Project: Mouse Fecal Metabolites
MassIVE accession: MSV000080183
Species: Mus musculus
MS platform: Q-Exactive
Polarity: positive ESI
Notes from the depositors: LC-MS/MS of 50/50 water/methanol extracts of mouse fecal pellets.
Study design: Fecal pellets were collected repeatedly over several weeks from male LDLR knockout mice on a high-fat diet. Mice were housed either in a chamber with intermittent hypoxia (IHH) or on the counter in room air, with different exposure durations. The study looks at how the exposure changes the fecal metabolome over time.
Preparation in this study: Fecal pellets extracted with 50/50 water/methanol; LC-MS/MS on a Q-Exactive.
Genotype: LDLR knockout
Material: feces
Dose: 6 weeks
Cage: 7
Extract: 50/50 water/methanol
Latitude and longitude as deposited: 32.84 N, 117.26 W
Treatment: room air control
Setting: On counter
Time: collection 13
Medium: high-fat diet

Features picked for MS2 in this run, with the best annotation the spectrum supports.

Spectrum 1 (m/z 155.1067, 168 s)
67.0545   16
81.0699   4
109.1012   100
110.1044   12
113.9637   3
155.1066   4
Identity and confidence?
Composition C9H15O2+; not identified further. Confidence 1.00.
Peak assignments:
- 155.1066 precursor
- 109.1012 C8H13+ (CH2O2 lost)
- 81.0699 C6H9+ (C3H6O2 lost)
- 67.0545 C5H7+ (C4H8O2 lost)

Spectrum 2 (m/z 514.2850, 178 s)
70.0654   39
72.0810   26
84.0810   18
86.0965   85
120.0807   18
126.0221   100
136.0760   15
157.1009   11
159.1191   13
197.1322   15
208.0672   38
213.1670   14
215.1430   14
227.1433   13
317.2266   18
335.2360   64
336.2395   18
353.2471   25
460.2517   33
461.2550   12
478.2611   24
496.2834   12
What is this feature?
C26H44NO7S+; most likely C26H43NO7S as [M+H]+. No structure assigned. Confidence 0.91.
Peak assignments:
- 478.2611 C26H40NO5S+ (2 H2O lost)
- 460.2517 C26H38NO4S+ (3 H2O lost)
- 353.2471 C24H33O2+
- 335.2360 C24H31O+
- 317.2266 C24H29+
- 227.1433 C16H19O+
- 215.1430 C15H19O+
- 213.1670 C13H25S+
- 197.1322 C15H17+
- 157.1009 C12H13+
- 136.0760 C8H10NO+
- 126.0221 C2H8NO3S+
- 120.0807 C8H10N+
- 86.0965 C5H12N+
- 84.0810 C5H10N+
- 72.0810 C4H10N+
- 70.0654 C4H8N+
Structure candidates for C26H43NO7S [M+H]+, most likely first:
- 7-oxo-taurodeoxycholate, CC(CCC(=O)NCCS(=O)(=O)O)C1CCC2C3C(=O)CC4CC(O)CCC4(C)C3CC(O)C12C, p=0.18
- CC(CCC(=O)NCCS(=O)(=O)O)C1CCC2C3C(=O)C(O)C4CC(O)CCC4(C)C3CCC12C (in silico), p=0.04
- CC(CCC(=O)NCCS(=O)(=O)O)C1CC(O)C2=C3CCC4CC(O)CCC4(C)C3CC(O)C21C (in silico), p=0.03
- none of these, p=0.75

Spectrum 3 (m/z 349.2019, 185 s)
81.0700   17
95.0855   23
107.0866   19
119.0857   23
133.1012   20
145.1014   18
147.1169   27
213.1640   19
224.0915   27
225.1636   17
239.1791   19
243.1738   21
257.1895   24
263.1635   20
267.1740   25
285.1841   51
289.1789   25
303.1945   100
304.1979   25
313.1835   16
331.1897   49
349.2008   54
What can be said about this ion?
Formula C20H28O5 ([M+H]+), rings plus double bonds: 7. No structure assigned.
Peak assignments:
- 349.2008 precursor
- 331.1897 C20H27O4+ (H2O lost)
- 303.1945 C19H27O3+ (CH2O2 lost)
- 289.1789 C18H25O3+ (C2H4O2 lost)
- 285.1841 C19H25O2+ (CH2O2 + H2O lost)
- 267.1740 C19H23O+ (CH6O4 lost)
- 263.1635 C16H23O3+ (C4H6O2 lost)
- 257.1895 C18H25O+ (C2H4O4 lost)
- 243.1738 C17H23O+
- 239.1791 C18H23+
- 225.1636 C17H21+
- 213.1640 C16H21+
- 147.1169 C11H15+
- 145.1014 C11H13+
- 133.1012 C10H13+
- 119.0857 C9H11+
- 95.0855 C7H11+
- 81.0700 C6H9+

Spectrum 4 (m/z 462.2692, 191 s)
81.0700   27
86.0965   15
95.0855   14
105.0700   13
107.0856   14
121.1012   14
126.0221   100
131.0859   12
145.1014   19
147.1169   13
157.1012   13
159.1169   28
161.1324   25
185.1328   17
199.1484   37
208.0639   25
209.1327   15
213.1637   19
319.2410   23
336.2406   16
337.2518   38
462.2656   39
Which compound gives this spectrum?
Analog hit: (((7a,12b)-7,12-dihydroxy-24-oxocholan-24-yl)amino)ethanesulfonic acid | CC(CCC(=O)NCCS(=O)(=O)O)C1CCC2C3C(O)CC4CCCCC4(C)C3CC(O)C12C | [M+H-2H2O]+ | delta -2.0157 | -H2. Ion formula C26H40NO4S+. The link is tentative.
Peak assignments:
- 462.2656 precursor
- 337.2518 C24H33O+
- 319.2410 C24H31+
- 213.1637 C16H21+
- 209.1327 C16H17+
- 208.0639 C7H14NO4S+
- 199.1484 C15H19+
- 185.1328 C14H17+
- 161.1324 C12H17+
- 159.1169 C12H15+
- 157.1012 C12H13+
- 147.1169 C11H15+
- 145.1014 C11H13+
- 131.0859 C10H11+
- 126.0221 C2H8NO3S+
- 121.1012 C9H13+
- 107.0856 C8H11+
- 105.0700 C8H9+
- 95.0855 C7H11+
- 81.0700 C6H9+

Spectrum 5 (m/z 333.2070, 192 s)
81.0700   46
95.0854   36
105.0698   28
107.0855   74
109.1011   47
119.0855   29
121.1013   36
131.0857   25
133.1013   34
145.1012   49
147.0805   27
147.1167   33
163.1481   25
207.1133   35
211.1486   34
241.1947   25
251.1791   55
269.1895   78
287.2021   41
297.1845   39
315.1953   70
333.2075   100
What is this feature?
Composition C20H29O4+; not identified further. Confidence 1.00.
Peak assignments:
- 333.2075 precursor
- 315.1953 C20H27O3+ (H2O lost)
- 297.1845 C20H25O2+ (2 H2O lost)
- 287.2021 C19H27O2+ (CH2O2 lost)
- 269.1895 C19H25O+ (CH2O2 + H2O lost)
- 251.1791 C19H23+ (CH6O4 lost)
- 241.1947 C18H25+ (C2H4O4 lost)
- 211.1486 C16H19+
- 163.1481 C12H19+
- 147.1167 C11H15+
- 147.0805 C10H11O+
- 145.1012 C11H13+
- 133.1013 C10H13+
- 131.0857 C10H11+
- 121.1013 C9H13+
- 119.0855 C9H11+
- 109.1011 C8H13+
- 107.0855 C8H11+
- 105.0698 C8H9+
- 95.0854 C7H11+
- 81.0700 C6H9+

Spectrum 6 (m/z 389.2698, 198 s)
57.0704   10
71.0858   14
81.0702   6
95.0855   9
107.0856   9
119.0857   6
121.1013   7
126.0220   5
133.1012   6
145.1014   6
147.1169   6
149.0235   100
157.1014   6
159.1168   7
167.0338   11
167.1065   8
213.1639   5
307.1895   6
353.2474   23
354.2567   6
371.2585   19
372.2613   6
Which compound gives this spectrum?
Composition C24H37O4+; not identified further. Confidence 1.00.
Peak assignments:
- 371.2585 C24H35O3+ (H2O lost)
- 353.2474 C24H33O2+ (2 H2O lost)
- 307.1895 C18H27O4+ (C6H10 lost)
- 213.1639 C16H21+
- 167.1065 C10H15O2+
- 167.0338 C8H7O4+
- 159.1168 C12H15+
- 157.1014 C12H13+
- 149.0235 C8H5O3+
- 147.1169 C11H15+
- 145.1014 C11H13+
- 133.1012 C10H13+
- 121.1013 C9H13+
- 119.0857 C9H11+
- 107.0856 C8H11+
- 95.0855 C7H11+
- 81.0702 C6H9+
- 71.0858 C5H11+
- 57.0704 C4H9+

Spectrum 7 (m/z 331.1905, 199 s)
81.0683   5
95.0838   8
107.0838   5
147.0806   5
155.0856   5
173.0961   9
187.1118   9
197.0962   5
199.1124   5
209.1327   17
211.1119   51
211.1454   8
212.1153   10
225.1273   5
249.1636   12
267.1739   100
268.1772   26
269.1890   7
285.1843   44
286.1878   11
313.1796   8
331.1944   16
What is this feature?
Composition C20H27O4+; not identified further. Likely class: Prenol lipids. Confidence 1.00.
Peak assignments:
- 331.1944 precursor
- 313.1796 C20H25O3+ (H2O lost)
- 285.1843 C19H25O2+ (CH2O2 lost)
- 269.1890 C19H25O+ (CH2O3 lost)
- 267.1739 C19H23O+ (CH2O2 + H2O lost)
- 249.1636 C19H21+ (CH6O4 lost)
- 225.1273 C16H17O+
- 211.1119 C15H15O+
- 209.1327 C16H17+
- 199.1124 C14H15O+
- 197.0962 C14H13O+
- 187.1118 C13H15O+
- 173.0961 C12H13O+
- 155.0856 C12H11+
- 147.0806 C10H11O+

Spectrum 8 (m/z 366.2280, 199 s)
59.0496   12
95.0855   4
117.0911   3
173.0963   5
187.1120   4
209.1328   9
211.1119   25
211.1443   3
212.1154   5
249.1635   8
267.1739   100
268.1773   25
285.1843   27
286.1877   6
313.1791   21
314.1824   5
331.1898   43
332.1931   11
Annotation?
C20H32NO5+; most likely C20H28O5 as [M+NH4]+. No structure assigned. Confidence 0.95.
Peak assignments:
- 331.1898 C20H27O4+ (H2O + NH3 lost)
- 313.1791 C20H25O3+ (2 H2O + NH3 lost)
- 285.1843 C19H25O2+ (CH7NO3 lost)
- 267.1739 C19H23O+ (CH9NO4 lost)
- 249.1635 C19H21+
- 187.1120 C13H15O+
- 173.0963 C12H13O+
- 95.0855 C7H11+
- 59.0496 C3H7O+

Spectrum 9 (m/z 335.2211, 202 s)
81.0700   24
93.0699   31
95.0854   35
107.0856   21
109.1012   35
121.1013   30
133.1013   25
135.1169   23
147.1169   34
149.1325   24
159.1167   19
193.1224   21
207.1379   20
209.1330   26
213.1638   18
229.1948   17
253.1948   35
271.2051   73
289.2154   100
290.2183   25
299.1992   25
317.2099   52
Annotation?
C20H31O4+; most likely C20H30O4 as [M+H]+. No structure assigned. Confidence 0.90.
Peak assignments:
- 317.2099 C20H29O3+ (H2O lost)
- 299.1992 C20H27O2+ (2 H2O lost)
- 289.2154 C19H29O2+ (CH2O2 lost)
- 271.2051 C19H27O+ (CH2O2 + H2O lost)
- 253.1948 C19H25+ (CH6O4 lost)
- 229.1948 C17H25+
- 213.1638 C16H21+
- 207.1379 C13H19O2+
- 193.1224 C12H17O2+
- 159.1167 C12H15+
- 149.1325 C11H17+
- 147.1169 C11H15+
- 135.1169 C10H15+
- 133.1013 C10H13+
- 121.1013 C9H13+
- 109.1012 C8H13+
- 107.0856 C8H11+
- 95.0854 C7H11+
- 93.0699 C7H9+
- 81.0700 C6H9+
Structure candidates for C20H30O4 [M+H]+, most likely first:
- CC1(C(=O)O)CCCC2(C)C3CCC4CC3(CCC12)CC4C(=O)O, p=0.07
- C=CC1(C)CC(O)C2(CCC3C(C)(C(=O)O)CCCC3(C)C2=O)C1, p=0.07
- none of these, p=0.86

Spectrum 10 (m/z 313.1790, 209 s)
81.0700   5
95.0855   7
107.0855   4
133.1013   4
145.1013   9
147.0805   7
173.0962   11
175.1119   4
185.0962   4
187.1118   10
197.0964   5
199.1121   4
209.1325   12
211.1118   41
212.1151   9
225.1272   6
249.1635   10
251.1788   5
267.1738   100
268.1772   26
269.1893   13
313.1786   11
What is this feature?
Composition C20H25O3+; not identified further. Confidence 1.00.
Peak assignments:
- 313.1786 precursor
- 269.1893 C19H25O+ (CO2 lost)
- 267.1738 C19H23O+ (CH2O2 lost)
- 251.1788 C19H23+ (CH2O3 lost)
- 249.1635 C19H21+ (CH2O2 + H2O lost)
- 225.1272 C16H17O+ (C4H8O2 lost)
- 211.1118 C15H15O+
- 209.1325 C16H17+
- 197.0964 C14H13O+
- 187.1118 C13H15O+
- 173.0962 C12H13O+
- 147.0805 C10H11O+
- 145.1013 C11H13+
- 133.1013 C10H13+
- 107.0855 C8H11+
- 95.0855 C7H11+
- 81.0700 C6H9+

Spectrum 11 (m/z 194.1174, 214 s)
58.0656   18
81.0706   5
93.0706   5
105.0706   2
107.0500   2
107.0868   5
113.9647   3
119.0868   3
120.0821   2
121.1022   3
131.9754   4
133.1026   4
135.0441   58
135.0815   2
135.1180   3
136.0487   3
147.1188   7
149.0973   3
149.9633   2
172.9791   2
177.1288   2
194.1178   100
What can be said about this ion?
Composition C11H16NO2+; not identified further. Confidence 1.00.
Peak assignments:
- 194.1178 precursor
- 135.0441 C8H7O2+ (C3H9N lost)
- 121.1022 C9H13+ (C2H3NO2 lost)
- 93.0706 C7H9+
- 81.0706 C6H9+
- 58.0656 C3H8N+
Structure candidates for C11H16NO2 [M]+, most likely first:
- (4-carboxyphenyl)methyl-trimethylazanium, C[N+](C)(C)Cc1ccc(C(=O)O)cc1, p=0.30
- none of these, p=0.70

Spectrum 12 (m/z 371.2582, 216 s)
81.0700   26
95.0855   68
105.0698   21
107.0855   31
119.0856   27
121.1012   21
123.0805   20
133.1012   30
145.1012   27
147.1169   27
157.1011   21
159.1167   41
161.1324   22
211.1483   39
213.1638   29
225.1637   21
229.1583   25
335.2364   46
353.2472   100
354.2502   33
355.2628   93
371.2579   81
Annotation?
Composition C24H35O3+; not identified further. May be an in-source fragment. Confidence 1.00.
Peak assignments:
- 371.2579 precursor
- 353.2472 C24H33O2+ (H2O lost)
- 335.2364 C24H31O+ (2 H2O lost)
- 229.1583 C16H21O+
- 225.1637 C17H21+
- 213.1638 C16H21+
- 211.1483 C16H19+
- 161.1324 C12H17+
- 159.1167 C12H15+
- 157.1011 C12H13+
- 147.1169 C11H15+
- 145.1012 C11H13+
- 133.1012 C10H13+
- 123.0805 C8H11O+
- 121.1012 C9H13+
- 119.0856 C9H11+
- 107.0855 C8H11+
- 105.0698 C8H9+
- 95.0855 C7H11+
- 81.0700 C6H9+

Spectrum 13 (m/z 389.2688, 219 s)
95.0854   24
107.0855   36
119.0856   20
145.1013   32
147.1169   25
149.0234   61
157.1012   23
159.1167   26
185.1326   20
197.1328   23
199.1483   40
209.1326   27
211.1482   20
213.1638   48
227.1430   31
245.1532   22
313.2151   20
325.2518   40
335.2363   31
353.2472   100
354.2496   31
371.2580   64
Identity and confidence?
Composition C24H37O4+; not identified further. May be an in-source fragment. Confidence 1.00.
Peak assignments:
- 371.2580 C24H35O3+ (H2O lost)
- 353.2472 C24H33O2+ (2 H2O lost)
- 335.2363 C24H31O+ (3 H2O lost)
- 325.2518 C23H33O+ (CH2O2 + H2O lost)
- 313.2151 C21H29O2+ (C3H8O2 lost)
- 245.1532 C16H21O2+
- 227.1430 C16H19O+
- 213.1638 C16H21+
- 211.1482 C16H19+
- 209.1326 C16H17+
- 199.1483 C15H19+
- 197.1328 C15H17+
- 185.1326 C14H17+
- 159.1167 C12H15+
- 157.1012 C12H13+
- 149.0234 C8H5O3+
- 147.1169 C11H15+
- 145.1013 C11H13+
- 119.0856 C9H11+
- 107.0855 C8H11+
- 95.0854 C7H11+

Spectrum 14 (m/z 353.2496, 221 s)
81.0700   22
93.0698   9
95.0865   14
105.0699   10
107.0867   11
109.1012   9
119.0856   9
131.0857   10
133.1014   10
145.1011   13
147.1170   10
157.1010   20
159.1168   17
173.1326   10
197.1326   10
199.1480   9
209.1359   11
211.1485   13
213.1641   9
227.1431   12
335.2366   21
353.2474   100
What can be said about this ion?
Composition C24H33O2+; not identified further. May be an in-source fragment. Confidence 0.99.
Peak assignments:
- 353.2474 precursor
- 335.2366 C24H31O+ (H2O lost)
- 227.1431 C16H19O+
- 213.1641 C16H21+
- 211.1485 C16H19+
- 199.1480 C15H19+
- 197.1326 C15H17+
- 173.1326 C13H17+
- 159.1168 C12H15+
- 157.1010 C12H13+
- 147.1170 C11H15+
- 145.1011 C11H13+
- 133.1014 C10H13+
- 131.0857 C10H11+
- 119.0856 C9H11+
- 109.1012 C8H13+
- 105.0699 C8H9+
- 95.0865 C7H11+
- 93.0698 C7H9+
- 81.0700 C6H9+

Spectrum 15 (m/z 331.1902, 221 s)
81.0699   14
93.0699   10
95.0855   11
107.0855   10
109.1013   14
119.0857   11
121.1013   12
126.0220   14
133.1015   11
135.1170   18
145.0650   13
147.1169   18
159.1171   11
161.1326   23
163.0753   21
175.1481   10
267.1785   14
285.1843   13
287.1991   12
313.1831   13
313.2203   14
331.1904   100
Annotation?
Composition C20H27O4+; not identified further. Confidence 1.00.
Peak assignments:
- 331.1904 precursor
- 287.1991 C19H27O2+ (CO2 lost)
- 285.1843 C19H25O2+ (CH2O2 lost)
- 175.1481 C13H19+
- 163.0753 C10H11O2+
- 161.1326 C12H17+
- 159.1171 C12H15+
- 147.1169 C11H15+
- 145.0650 C10H9O+
- 135.1170 C10H15+
- 133.1015 C10H13+
- 121.1013 C9H13+
- 119.0857 C9H11+
- 109.1013 C8H13+
- 107.0855 C8H11+
- 95.0855 C7H11+
- 93.0699 C7H9+
- 81.0699 C6H9+

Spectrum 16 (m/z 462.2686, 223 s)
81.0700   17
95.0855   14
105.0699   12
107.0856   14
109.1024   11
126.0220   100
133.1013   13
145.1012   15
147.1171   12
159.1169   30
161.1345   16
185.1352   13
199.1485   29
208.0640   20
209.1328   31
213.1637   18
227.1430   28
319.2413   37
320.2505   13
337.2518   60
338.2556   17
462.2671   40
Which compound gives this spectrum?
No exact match. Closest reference: (((7a,12b)-7,12-dihydroxy-24-oxocholan-24-yl)amino)ethanesulfonic acid, CC(CCC(=O)NCCS(=O)(=O)O)C1CCC2C3C(O)CC4CCCCC4(C)C3CC(O)C12C ([M+H-2H2O]+ 464.2829), shifted by -2.0157 (-H2). That gives C26H40NO4S+. Treat the relationship as a lead only.
Peak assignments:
- 462.2671 precursor
- 337.2518 C24H33O+
- 319.2413 C24H31+
- 227.1430 C16H19O+
- 213.1637 C16H21+
- 209.1328 C16H17+
- 208.0640 C7H14NO4S+
- 199.1485 C15H19+
- 185.1352 C11H21S+
- 159.1169 C12H15+
- 147.1171 C11H15+
- 145.1012 C11H13+
- 133.1013 C10H13+
- 126.0220 C2H8NO3S+
- 107.0856 C8H11+
- 105.0699 C8H9+
- 95.0855 C7H11+
- 81.0700 C6H9+

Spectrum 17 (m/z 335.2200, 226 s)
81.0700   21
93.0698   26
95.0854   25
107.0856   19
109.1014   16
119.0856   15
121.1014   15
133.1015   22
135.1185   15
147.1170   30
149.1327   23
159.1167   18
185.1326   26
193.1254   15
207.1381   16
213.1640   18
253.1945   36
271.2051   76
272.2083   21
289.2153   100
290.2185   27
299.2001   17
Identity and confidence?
C20H31O4+; most likely C20H30O4 as [M+H]+. No structure assigned. Confidence 0.95.
Peak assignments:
- 299.2001 C20H27O2+ (2 H2O lost)
- 289.2153 C19H29O2+ (CH2O2 lost)
- 271.2051 C19H27O+ (CH2O2 + H2O lost)
- 253.1945 C19H25+ (CH6O4 lost)
- 213.1640 C16H21+
- 207.1381 C13H19O2+
- 185.1326 C14H17+
- 159.1167 C12H15+
- 149.1327 C11H17+
- 147.1170 C11H15+
- 133.1015 C10H13+
- 121.1014 C9H13+
- 119.0856 C9H11+
- 109.1014 C8H13+
- 107.0856 C8H11+
- 95.0854 C7H11+
- 93.0698 C7H9+
- 81.0700 C6H9+
Structure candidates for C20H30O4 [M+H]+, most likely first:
- Agathic acid, C=C1CCC2C(C)(C(=O)O)CCCC2(C)C1CCC(C)=CC(=O)O, p=0.17
- C=CC1(C)CC(O)C2(CCC3C(C)(C(=O)O)CCCC3(C)C2=O)C1, p=0.11
- CC1(C(=O)O)CCCC2(C)C3CCC4CC3(CCC12)CC4C(=O)O, p=0.07
- none of these, p=0.65

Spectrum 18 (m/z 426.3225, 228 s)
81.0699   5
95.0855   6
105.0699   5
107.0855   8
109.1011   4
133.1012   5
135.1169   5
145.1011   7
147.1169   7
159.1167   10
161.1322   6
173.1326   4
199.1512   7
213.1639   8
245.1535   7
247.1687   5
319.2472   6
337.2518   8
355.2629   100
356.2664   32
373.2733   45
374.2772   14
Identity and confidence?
Putatively cholic acid (C24H40O5, [M+NH4]+): CC(CCC(=O)O)C1CCC2C3C(O)CC4CC(O)CCC4(C)C3CC(O)C12C.
Peak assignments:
- 373.2733 C24H37O3+ (2 H2O + NH3 lost)
- 355.2629 C24H35O2+ (H9NO3 lost)
- 337.2518 C24H33O+ (H11NO4 lost)
- 213.1639 C16H21+
- 173.1326 C13H17+
- 161.1322 C12H17+
- 159.1167 C12H15+
- 147.1169 C11H15+
- 145.1011 C11H13+
- 135.1169 C10H15+
- 133.1012 C10H13+
- 107.0855 C8H11+
- 105.0699 C8H9+
- 95.0855 C7H11+
- 81.0699 C6H9+

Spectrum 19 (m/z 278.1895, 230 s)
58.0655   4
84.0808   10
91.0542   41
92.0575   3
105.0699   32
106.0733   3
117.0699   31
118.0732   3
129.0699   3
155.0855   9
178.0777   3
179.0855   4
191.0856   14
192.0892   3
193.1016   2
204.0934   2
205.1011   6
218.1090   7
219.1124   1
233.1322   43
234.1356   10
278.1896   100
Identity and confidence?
[M+H]+, C20H23N, CN(C)CCC=C1c2ccccc2CCc2ccccc21, Amitriptyline [level 2].
Peak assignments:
- 278.1896 precursor
- 233.1322 C18H17+ (C2H7N lost)
- 218.1090 C17H14+•
- 205.1011 C16H13+ (C4H11N lost)
- 193.1016 C15H13+ (C5H11N lost)
- 191.0856 C15H11+ (C5H13N lost)
- 179.0855 C14H11+ (C6H13N lost)
- 155.0855 C12H11+
- 129.0699 C10H9+
- 117.0699 C9H9+
- 105.0699 C8H9+
- 91.0542 C7H7+ benzyl/tropylium
- 84.0808 C5H10N+
- 58.0655 C3H8N+ dimethyliminium

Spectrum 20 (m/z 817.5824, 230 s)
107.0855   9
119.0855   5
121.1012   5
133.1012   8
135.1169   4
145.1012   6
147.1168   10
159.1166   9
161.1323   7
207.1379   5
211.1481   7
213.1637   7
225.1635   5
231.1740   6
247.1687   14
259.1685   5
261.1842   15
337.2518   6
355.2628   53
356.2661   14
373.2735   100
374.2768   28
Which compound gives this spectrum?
Composition C48H81O10+; not identified further. Confidence 1.00.
Peak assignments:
- 373.2735 C24H37O3+
- 355.2628 C24H35O2+
- 337.2518 C24H33O+
- 261.1842 C17H25O2+
- 259.1685 C17H23O2+
- 247.1687 C16H23O2+
- 231.1740 C16H23O+
- 225.1635 C17H21+
- 213.1637 C16H21+
- 211.1481 C16H19+
- 207.1379 C13H19O2+
- 161.1323 C12H17+
- 159.1166 C12H15+
- 147.1168 C11H15+
- 145.1012 C11H13+
- 135.1169 C10H15+
- 133.1012 C10H13+
- 121.1012 C9H13+
- 119.0855 C9H11+
- 107.0855 C8H11+
Structure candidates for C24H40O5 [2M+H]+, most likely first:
- cholic acid, CC(CCC(=O)O)C1CCC2C3C(O)CC4CC(O)CCC4(C)C3CC(O)C12C, p=0.30
- none of these, p=0.70

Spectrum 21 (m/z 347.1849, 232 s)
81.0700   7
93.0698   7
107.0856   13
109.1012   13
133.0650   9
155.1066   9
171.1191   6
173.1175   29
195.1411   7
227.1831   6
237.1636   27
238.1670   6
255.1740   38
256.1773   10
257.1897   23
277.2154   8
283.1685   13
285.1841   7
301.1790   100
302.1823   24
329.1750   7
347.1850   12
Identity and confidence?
C20H27O5+; most likely C20H26O5 as [M+H]+. No structure assigned. Confidence 0.94.
Peak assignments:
- 347.1850 precursor
- 329.1750 C20H25O4+ (H2O lost)
- 301.1790 C19H25O3+ (CH2O2 lost)
- 285.1841 C19H25O2+ (CH2O3 lost)
- 283.1685 C19H23O2+ (CH2O2 + H2O lost)
- 257.1897 C18H25O+ (C2H2O4 lost)
- 255.1740 C18H23O+ (C2H4O4 lost)
- 237.1636 C18H21+
- 173.1175 C9H17O3+
- 155.1066 C9H15O2+
- 133.0650 C9H9O+
- 109.1012 C8H13+
- 107.0856 C8H11+
- 93.0698 C7H9+
- 81.0700 C6H9+

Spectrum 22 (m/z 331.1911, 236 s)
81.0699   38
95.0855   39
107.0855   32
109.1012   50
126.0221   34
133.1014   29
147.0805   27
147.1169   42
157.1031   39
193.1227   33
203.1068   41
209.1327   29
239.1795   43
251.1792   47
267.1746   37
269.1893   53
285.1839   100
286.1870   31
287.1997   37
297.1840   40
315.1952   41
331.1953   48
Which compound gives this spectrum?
C20H27O4+; most likely C20H26O4 as [M+H]+. No structure assigned. Confidence 0.84.
Peak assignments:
- 287.1997 C19H27O2+ (CO2 lost)
- 285.1839 C19H25O2+ (CH2O2 lost)
- 269.1893 C19H25O+ (CH2O3 lost)
- 267.1746 C19H23O+ (CH2O2 + H2O lost)
- 251.1792 C19H23+ (CH4O4 lost)
- 239.1795 C18H23+ (C2H4O4 lost)
- 209.1327 C16H17+
- 203.1068 C13H15O2+
- 193.1227 C12H17O2+
- 147.1169 C11H15+
- 147.0805 C10H11O+
- 133.1014 C10H13+
- 109.1012 C8H13+
- 107.0855 C8H11+
- 95.0855 C7H11+
- 81.0699 C6H9+
Structure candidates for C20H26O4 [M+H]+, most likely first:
- CC(C(=O)O)c1ccc2c(c1)CCC1C(C)(C(=O)O)CCCC21C, p=0.05
- 15-Hydroxy-7-oxodehydroabietic acid, CC(C)(O)c1ccc2c(c1)C(=O)CC1C(C)(C(=O)O)CCCC21C, p=0.05
- none of these, p=0.90

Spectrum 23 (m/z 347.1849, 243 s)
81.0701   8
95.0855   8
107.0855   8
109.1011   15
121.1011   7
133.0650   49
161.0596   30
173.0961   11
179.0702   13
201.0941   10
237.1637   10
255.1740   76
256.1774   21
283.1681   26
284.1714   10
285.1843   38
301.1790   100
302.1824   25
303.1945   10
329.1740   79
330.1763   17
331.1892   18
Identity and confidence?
C20H27O5+; most likely C20H26O5 as [M+H]+. No structure assigned. Confidence 0.96.
Peak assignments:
- 329.1740 C20H25O4+ (H2O lost)
- 303.1945 C19H27O3+ (CO2 lost)
- 301.1790 C19H25O3+ (CH2O2 lost)
- 285.1843 C19H25O2+ (CH2O3 lost)
- 283.1681 C19H23O2+ (CH2O2 + H2O lost)
- 255.1740 C18H23O+ (C2H4O4 lost)
- 237.1637 C18H21+
- 179.0702 C10H11O3+
- 173.0961 C12H13O+
- 161.0596 C10H9O2+
- 133.0650 C9H9O+
- 121.1011 C9H13+
- 109.1011 C8H13+
- 107.0855 C8H11+
- 95.0855 C7H11+
- 81.0701 C6H9+

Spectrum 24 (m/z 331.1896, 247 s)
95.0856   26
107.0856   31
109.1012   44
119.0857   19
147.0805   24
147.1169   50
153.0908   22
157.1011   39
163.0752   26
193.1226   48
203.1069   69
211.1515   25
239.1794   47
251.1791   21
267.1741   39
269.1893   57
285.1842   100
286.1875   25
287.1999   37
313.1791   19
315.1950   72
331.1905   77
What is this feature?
Composition C20H27O4+; not identified further. Confidence 1.00.
Peak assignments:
- 331.1905 precursor
- 313.1791 C20H25O3+ (H2O lost)
- 287.1999 C19H27O2+ (CO2 lost)
- 285.1842 C19H25O2+ (CH2O2 lost)
- 269.1893 C19H25O+ (CH2O3 lost)
- 267.1741 C19H23O+ (CH2O2 + H2O lost)
- 251.1791 C19H23+ (CH4O4 lost)
- 239.1794 C18H23+ (C2H4O4 lost)
- 203.1069 C13H15O2+
- 193.1226 C12H17O2+
- 163.0752 C10H11O2+
- 157.1011 C12H13+
- 153.0908 C9H13O2+
- 147.1169 C11H15+
- 147.0805 C10H11O+
- 119.0857 C9H11+
- 109.1012 C8H13+
- 107.0856 C8H11+
- 95.0856 C7H11+

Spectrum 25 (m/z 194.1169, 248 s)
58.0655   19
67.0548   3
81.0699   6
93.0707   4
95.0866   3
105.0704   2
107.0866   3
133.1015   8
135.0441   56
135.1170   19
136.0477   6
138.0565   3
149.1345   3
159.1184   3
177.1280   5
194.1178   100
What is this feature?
Composition C11H16NO2+; not identified further. Confidence 1.00.
Peak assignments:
- 194.1178 precursor
- 135.1170 C10H15+ (CHNO2 lost)
- 135.0441 C8H7O2+ (C3H9N lost)
- 133.1015 C10H13+ (CH3NO2 lost)
- 93.0707 C7H9+
- 81.0699 C6H9+
- 67.0548 C5H7+
- 58.0655 C3H8N+
Structure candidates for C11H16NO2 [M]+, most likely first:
- (4-carboxyphenyl)methyl-trimethylazanium, C[N+](C)(C)Cc1ccc(C(=O)O)cc1, p=0.30
- none of these, p=0.70
